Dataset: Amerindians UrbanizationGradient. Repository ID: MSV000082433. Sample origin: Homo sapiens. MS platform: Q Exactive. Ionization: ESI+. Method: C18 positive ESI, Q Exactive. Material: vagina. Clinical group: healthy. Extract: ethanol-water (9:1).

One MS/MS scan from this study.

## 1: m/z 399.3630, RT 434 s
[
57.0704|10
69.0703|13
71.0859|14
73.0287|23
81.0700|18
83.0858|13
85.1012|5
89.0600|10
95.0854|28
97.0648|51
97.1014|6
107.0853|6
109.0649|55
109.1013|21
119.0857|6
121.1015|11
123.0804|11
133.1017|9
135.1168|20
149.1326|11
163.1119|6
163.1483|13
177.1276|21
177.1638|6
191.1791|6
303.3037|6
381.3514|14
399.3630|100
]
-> C28H47O+; most likely C28H46O as [M+H]+. No structure assigned. Class: Steroids and steroid derivatives. (p = 0.86).
Fragment ions: 399.3630 C28H47O+ precursor; 381.3514 C28H45+ loss of H2O; 303.3037 C22H39+ loss of C6H8O; 191.1791 C14H23+; 177.1638 C13H21+; 177.1276 C12H17O+; 163.1483 C12H19+; 163.1119 C11H15O+; 149.1326 C11H17+; 119.0857 C9H11+; 109.1013 C8H13+; 109.0649 C7H9O+; 107.0853 C8H11+; 97.1014 C7H13+; 97.0648 C6H9O+; 95.0854 C7H11+; 85.1012 C6H13+; 83.0858 C6H11+; 81.0700 C6H9+; 71.0859 C5H11+; 69.0703 C5H9+; 57.0704 C4H9+
